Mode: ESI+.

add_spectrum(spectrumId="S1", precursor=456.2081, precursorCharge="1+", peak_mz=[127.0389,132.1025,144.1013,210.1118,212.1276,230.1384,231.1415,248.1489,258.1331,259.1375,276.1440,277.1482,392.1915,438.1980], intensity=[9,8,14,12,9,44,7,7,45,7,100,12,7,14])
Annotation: Fragment formulas: 276.1440 C12H22NO6+, 258.1331 C12H20NO5+, 230.1384 C11H20NO4+. Ion C18H34NO12+, likely [M+H]+ of C18H33NO12; structure open. (p = 0.98). Observed at 0.4 min.
Possible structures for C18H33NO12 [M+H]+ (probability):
- CC(C)CC(NCC1(O)OCC(O)C(OC2OC(CO)C(O)C(O)C2O)C1O)C(=O)O, p=23%
- CC(C)CC(NCC1(O)OC(CO)C(OC2OC(CO)C(O)C(O)C2O)C1O)C(=O)O, p=13%
- something else, p=64%

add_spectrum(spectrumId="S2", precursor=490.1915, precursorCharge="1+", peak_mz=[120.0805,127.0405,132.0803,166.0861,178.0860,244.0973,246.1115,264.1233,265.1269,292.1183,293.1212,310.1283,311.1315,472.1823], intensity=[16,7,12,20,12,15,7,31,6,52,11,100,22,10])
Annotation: Peaks explained: 310.1283 C15H20NO6+, 292.1183 C15H18NO5+, 264.1233 C14H18NO4+. Ion C21H32NO12+, likely [M+H]+ of C21H31NO12; structure open. Likely class: Carboxylic acids and derivatives. (p = 0.99). Observed at 0.5 min.
Possible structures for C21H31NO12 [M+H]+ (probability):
- O=C(O)C(Cc1ccccc1)NCC1(O)OCC(O)C(OC2OC(CO)C(O)C(O)C2O)C1O, p=24%
- O=C(O)C(Cc1ccccc1)NCC1(O)OC(CO)C(OC2OC(CO)C(O)C(O)C2O)C1O (in silico), p=6%
- something else, p=70%

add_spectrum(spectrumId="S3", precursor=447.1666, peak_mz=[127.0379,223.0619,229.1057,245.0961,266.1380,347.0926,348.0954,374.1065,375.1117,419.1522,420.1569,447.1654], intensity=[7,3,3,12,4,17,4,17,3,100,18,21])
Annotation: Unknown. Observed at 0.7 min.

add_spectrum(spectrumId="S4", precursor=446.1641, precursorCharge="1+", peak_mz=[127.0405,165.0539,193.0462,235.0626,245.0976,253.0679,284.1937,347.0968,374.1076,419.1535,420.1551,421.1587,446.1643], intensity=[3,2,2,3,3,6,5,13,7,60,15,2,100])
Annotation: Assigned ions: 419.1535 C16H28NaO11+, 347.0968 C14H19O10+, 253.0679 C10H14NaO6+. Ion C17H29NNaO11+, likely [M+Na]+ of C17H29NO11; structure open. Likely class: Organooxygen compounds. (p = 0.96). Observed at 0.9 min.
Possible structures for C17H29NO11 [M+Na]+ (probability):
- Neolinustatin, CCC(C)(C#N)OC1OC(COC2OC(CO)C(O)C(O)C2O)C(O)C(O)C1O, p=36%
- CCC(C)(C#N)OC1OC(C(O)C2OC(CO)C(O)C(O)C2O)C(O)C(O)C1O, p=7%
- something else, p=57%

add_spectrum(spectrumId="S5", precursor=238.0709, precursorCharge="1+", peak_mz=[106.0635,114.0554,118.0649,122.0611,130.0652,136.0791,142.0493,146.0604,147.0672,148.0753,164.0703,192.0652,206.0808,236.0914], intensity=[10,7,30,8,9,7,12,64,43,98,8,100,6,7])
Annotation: Ion C11H12NO5+, likely [M+H]+ of C11H11NO5; structure open. (p = 0.97). Observed at 0.9 min.
Possible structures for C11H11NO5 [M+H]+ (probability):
- O=C(O)CC1=C(c2ccoc2)CNC1C(=O)O, p=11%
- something else, p=89%

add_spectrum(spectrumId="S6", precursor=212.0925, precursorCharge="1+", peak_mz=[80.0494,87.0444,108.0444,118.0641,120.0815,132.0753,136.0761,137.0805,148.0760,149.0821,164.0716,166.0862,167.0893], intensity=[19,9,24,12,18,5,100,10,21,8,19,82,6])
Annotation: Ion C10H14NO4+, likely [M+H]+ of C10H13NO4; structure open. (p = 0.96). Observed at 2.5 min.
Possible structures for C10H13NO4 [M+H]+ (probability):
- 4-[2-formyl-5-(hydroxymethyl)pyrrol-1-yl]butanoic acid, O=Cc1ccc(CO)n1CCCC(=O)O, p=33%
- 2-[2-formyl-5-(hydroxymethyl)pyrrol-1-yl]butanoic acid, CCC(C(=O)O)n1c(C=O)ccc1CO, p=4%
- something else, p=63%

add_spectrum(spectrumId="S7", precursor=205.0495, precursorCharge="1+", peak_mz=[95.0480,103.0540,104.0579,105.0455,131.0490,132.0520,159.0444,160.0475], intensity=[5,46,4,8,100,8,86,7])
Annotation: Assigned ions: 159.0444 C10H7O2+, 131.0490 C9H7O+, 103.0540 C8H7+. Ion C11H9O4+, likely [M+H]+ of C11H8O4; structure open. (p = 0.98). Observed at 2.8 min.
Possible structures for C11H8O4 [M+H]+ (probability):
- 2-(2-oxochromen-8-yl)acetic acid, O=C(O)Cc1cccc2ccc(=O)oc12, p=35%
- 2-(1-oxoisochromen-3-yl)acetic acid, O=C(O)Cc1cc2ccccc2c(=O)o1, p=4%
- Spirodilactone, O=C1CCC2(O1)OC(=O)c1ccccc12, p=3%
- something else, p=58%

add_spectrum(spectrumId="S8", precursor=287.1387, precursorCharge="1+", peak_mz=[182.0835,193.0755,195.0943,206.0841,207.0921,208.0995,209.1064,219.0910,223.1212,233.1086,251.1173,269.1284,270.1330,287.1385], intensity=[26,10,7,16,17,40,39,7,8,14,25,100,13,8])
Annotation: Ion C16H19N2O3+, likely [M+H]+ of C16H18N2O3; structure open. Likely class: Harmala alkaloids. (p = 1.00). Observed at 3.1 min.
Possible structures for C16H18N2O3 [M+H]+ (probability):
- 5-(9H-pyrido[3,4-b]indol-1-yl)pentane-1,2,5-triol, OCC(O)CCC(O)c1nccc2c1[nH]c1ccccc12 (in silico), p=7%
- CC(C(O)CO)C(O)c1nccc2c1[nH]c1ccccc12 (in silico), p=5%
- OCC(O)C(O)CCc1nccc2c1[nH]c1ccccc12 (in silico), p=3%
- something else, p=85%

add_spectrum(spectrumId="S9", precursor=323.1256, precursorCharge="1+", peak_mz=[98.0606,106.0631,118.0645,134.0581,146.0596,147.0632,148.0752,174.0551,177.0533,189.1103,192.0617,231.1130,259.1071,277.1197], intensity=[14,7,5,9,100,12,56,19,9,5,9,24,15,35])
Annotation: Assigned ions: 277.1197 C14H17N2O4+, 148.0752 C9H10NO+, 146.0596 C9H8NO+. Ion C15H19N2O6+, likely [M+H]+ of C15H18N2O6; structure open. (p = 0.92). Observed at 3.4 min.

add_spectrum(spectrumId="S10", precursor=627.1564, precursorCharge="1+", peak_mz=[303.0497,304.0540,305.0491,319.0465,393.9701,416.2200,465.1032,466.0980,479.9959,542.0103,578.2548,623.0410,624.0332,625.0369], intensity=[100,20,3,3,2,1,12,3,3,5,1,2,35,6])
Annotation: Composition C27H31O17+; not identified further. Likely class: Flavonoids. (p = 0.99). Observed at 3.5 min.
Possible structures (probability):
- Delphinidin 3,5-diglucoside, OCC1OC(Oc2cc3c(OC4OC(CO)C(O)C(O)C4O)cc(O)cc3[o+]c2-c2cc(O)c(O)c(O)c2)C(O)C(O)C1O as [M]+, p=18%
- q-Gal-glu, O=c1c(OC2OC(CO)C(O)C(O)C2O)c(-c2ccc(O)c(O)c2)oc2cc(OC3OC(CO)C(O)C(O)C3O)cc(O)c12 as [M+H]+, p=8%
- something else, p=74%

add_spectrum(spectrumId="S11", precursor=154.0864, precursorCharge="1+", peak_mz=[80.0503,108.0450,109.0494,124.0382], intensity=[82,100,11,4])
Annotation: Fragment formulas: 108.0450 C6H6NO+, 80.0503 C5H6N+. Ion C8H12NO2+, likely [M+H]+ of C8H11NO2; structure open. (p = 0.93). Observed at 3.6 min.

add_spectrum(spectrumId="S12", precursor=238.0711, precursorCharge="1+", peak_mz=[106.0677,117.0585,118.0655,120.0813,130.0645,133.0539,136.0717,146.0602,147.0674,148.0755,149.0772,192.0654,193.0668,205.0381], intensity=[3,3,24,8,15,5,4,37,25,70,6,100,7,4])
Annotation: Assigned ions: 192.0654 C10H10NO3+, 148.0755 C9H10NO+, 146.0602 C9H8NO+, 130.0645 C9H8N+, 120.0813 C8H10N+, 118.0655 C8H8N+. Ion C11H12NO5+, likely [M+H]+ of C11H11NO5; structure open. (p = 0.98). Observed at 3.6 min.

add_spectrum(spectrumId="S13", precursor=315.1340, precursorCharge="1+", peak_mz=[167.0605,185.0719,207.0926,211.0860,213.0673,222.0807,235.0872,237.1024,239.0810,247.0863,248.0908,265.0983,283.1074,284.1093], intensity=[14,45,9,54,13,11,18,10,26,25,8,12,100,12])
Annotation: Fragment formulas: 283.1074 C16H15N2O3+, 211.0860 C13H11N2O+, 185.0719 C11H9N2O+. Ion C17H19N2O4+, likely [M+H]+ of C17H18N2O4; structure open. Likely class: Harmala alkaloids. (p = 0.99). Observed at 3.7 min.
Possible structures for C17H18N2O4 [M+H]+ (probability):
- COC(CC(=O)c1nccc2c1[nH]c1ccccc12)C(O)CO (in silico), p=13%
- something else, p=87%

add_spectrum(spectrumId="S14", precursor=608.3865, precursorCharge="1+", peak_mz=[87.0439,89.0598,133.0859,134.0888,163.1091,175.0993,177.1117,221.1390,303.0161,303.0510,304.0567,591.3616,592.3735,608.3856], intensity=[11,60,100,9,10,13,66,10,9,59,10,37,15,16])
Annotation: Tentative: HO-PEG13-OH (C26H54O14, [M+NH4]+), OCCOCCOCCOCCOCCOCCOCCOCCOCCOCCOCCOCCOCCO, or a close isomer. Observed at 3.9 min.

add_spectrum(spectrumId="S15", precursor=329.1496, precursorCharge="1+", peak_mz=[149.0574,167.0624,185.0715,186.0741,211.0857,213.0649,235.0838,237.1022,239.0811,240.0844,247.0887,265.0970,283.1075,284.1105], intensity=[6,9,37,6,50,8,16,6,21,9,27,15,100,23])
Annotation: Ion C18H21N2O4+, likely [M+H]+ of C18H20N2O4; structure open. Likely class: Harmala alkaloids. (p = 0.99). Observed at 4.0 min.
Possible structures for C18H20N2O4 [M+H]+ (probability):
- CCOC(CC(=O)c1nccc2c1[nH]c1ccccc12)C(O)CO (in silico), p=12%
- something else, p=88%

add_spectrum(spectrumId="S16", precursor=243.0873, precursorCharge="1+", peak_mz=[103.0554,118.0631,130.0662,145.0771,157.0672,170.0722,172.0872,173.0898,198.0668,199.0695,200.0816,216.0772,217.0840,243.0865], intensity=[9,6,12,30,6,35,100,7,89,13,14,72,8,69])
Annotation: Putatively lumichrome (C12H10N4O2, [M+H]+): Cc1cc2nc3nc(O)nc(O)c3nc2cc1C. (Organoheterocyclic compounds / Pteridines and derivatives). Observed at 4.0 min.

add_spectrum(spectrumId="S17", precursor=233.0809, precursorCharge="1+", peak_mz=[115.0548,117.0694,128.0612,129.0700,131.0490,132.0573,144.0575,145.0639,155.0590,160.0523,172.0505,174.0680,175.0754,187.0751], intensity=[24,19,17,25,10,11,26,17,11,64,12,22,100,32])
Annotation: Ion C13H13O4+, likely [M+H]+ of C13H12O4; structure open. (p = 0.93). Observed at 4.1 min.

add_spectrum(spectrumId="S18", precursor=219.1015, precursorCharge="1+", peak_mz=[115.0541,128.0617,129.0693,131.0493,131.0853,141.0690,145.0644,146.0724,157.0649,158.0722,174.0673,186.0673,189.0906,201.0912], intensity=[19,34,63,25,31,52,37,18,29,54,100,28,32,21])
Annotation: Assigned ions: 141.0690 C11H9+, 129.0693 C10H9+. Composition C13H15O3+; not identified further. (p = 1.00). Observed at 4.3 min.

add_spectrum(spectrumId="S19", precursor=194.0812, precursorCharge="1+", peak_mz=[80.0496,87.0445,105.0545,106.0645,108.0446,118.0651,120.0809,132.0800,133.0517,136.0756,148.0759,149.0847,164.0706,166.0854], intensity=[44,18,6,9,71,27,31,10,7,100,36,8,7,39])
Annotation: Composition C10H12NO3+; not identified further. (p = 0.99). Observed at 4.4 min.

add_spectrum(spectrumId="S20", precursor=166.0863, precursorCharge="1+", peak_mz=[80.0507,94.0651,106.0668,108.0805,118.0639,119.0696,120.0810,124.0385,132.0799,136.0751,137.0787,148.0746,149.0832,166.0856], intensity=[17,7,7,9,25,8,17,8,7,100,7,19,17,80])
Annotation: Composition C9H12NO2+; not identified further. May be an in-source fragment. (p = 0.96). Observed at 4.4 min.

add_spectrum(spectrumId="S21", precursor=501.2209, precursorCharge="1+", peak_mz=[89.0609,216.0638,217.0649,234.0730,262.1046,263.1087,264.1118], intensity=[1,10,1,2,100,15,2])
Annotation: Fragment formulas: 262.1046 C12H17NNaO4+, 216.0638 C10H11NNaO3+. Composition C24H34N2NaO8+; not identified further. (p = 0.98). Observed at 4.4 min.

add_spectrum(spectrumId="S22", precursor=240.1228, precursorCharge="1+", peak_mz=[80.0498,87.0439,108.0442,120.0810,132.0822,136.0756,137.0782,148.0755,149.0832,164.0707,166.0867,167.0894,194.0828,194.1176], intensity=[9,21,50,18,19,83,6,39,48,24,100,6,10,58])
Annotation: Ion C12H18NO4+, likely [M+H]+ of C12H17NO4; structure open. (p = 0.99). Observed at 4.4 min.

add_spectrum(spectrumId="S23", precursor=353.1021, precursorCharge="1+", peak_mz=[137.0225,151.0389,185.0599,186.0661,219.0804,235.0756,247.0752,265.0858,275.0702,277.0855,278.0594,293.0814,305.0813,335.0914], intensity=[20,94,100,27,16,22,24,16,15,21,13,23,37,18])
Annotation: Peaks explained: 305.0813 C19H13O4+, 293.0814 C18H13O4+, 247.0752 C17H11O2+, 235.0756 C16H11O2+, 185.0599 C12H9O2+, 151.0389 C8H7O3+. Composition C20H17O6+; not identified further. (p = 1.00). Observed at 4.5 min.

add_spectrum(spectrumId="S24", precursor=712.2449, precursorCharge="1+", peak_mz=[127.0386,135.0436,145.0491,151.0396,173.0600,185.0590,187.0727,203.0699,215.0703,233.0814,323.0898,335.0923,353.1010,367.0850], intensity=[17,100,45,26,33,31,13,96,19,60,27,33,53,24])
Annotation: Composition C32H42NO17+; not identified further. Likely class: Lignan glycosides. (p = 1.00). Observed at 4.5 min.

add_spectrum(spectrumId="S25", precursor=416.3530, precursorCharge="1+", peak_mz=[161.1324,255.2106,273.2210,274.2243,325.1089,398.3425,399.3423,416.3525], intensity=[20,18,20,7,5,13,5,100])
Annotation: C27H45NO2, [M+H]+: Tomatidine or an isomer (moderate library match). CC1CCC2(NC1)OC1CC3C4CCC5CC(O)CCC5(C)C4CCC3(C)C1C2C. (Lipids and lipid-like molecules / Steroids and steroid derivatives). Observed at 4.6 min.

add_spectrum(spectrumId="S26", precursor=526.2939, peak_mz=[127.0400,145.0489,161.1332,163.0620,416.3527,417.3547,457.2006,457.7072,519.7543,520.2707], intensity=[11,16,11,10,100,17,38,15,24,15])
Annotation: Unknown. Observed at 4.6 min.

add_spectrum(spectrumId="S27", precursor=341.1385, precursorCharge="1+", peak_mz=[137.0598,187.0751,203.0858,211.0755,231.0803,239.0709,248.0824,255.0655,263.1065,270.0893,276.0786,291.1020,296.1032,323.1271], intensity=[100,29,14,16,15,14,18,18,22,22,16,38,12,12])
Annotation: Assigned ions: 291.1020 C19H15O3+, 187.0751 C12H11O2+, 137.0598 C8H9O2+. Composition C20H21O5+; not identified further. (p = 1.00). Observed at 4.7 min.

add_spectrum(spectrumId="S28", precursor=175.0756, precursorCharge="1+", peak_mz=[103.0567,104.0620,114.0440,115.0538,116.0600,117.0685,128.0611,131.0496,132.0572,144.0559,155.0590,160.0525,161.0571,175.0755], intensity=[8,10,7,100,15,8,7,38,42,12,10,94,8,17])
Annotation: Composition C11H11O2+; not identified further. May be an in-source fragment. (p = 0.98). Observed at 4.7 min.

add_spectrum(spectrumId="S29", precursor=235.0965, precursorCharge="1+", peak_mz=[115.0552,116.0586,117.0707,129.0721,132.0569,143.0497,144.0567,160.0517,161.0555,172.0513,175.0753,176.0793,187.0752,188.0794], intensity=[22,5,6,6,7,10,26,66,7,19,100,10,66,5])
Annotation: Composition C13H15O4+; not identified further. (p = 1.00). Observed at 4.7 min.
Possible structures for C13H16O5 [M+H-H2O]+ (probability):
- COc1cc(C2OCC3C(O)OCC23)ccc1O (in silico), p=11%
- something else, p=89%

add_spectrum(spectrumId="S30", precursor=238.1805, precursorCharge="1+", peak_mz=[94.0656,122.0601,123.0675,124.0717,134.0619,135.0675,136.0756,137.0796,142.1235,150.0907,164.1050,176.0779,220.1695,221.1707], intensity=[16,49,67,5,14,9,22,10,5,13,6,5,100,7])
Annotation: Ion C14H24NO2+, likely [M+H]+ of C14H23NO2; structure open. (p = 0.98). Observed at 4.8 min.
Possible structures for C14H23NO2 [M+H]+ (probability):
- Cc1nc(CCCCCCC(C)O)ccc1O (in silico), p=13%
- something else, p=87%

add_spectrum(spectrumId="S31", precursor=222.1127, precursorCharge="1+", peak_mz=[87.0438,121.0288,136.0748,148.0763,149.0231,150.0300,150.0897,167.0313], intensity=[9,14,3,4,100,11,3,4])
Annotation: Composition C12H16NO3+; not identified further. (p = 0.99). Observed at 5.7 min.

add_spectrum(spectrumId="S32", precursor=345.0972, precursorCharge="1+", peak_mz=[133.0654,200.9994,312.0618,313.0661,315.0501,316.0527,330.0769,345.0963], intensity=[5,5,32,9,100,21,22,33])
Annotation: Peaks explained: 315.0501 C16H11O7+, 133.0654 C9H9O+. Formula C18H16O7, ion [M+H]+. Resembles Nevadensin (COc1ccc(-c2cc(=O)c3c(O)c(OC)c(O)c(OC)c3o2)cc1) but not peak for peak; possibly an isomer. Class: Flavonoids. Observed at 5.8 min.

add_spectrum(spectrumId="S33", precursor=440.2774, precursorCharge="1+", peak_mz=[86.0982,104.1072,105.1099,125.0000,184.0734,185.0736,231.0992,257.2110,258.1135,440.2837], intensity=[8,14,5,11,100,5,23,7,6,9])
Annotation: Fragments: 231.0992 C7H20O6P+, 184.0734 C5H15NO4P+, 104.1072 C5H14NO+. lysophosphatidylcholine; LPC 12:0; C20H42NO7P; [M+H]+. Observed at 5.8 min.

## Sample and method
Source given for the study: food metagenome
Instrument: maXis
Preparation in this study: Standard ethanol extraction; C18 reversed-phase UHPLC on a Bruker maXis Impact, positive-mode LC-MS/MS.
This injection: extract: ethanol; method: C18 RP-UHPLC, positive mode, maXis Impact
Project: GFOP - Food - Plate10 complex condiments
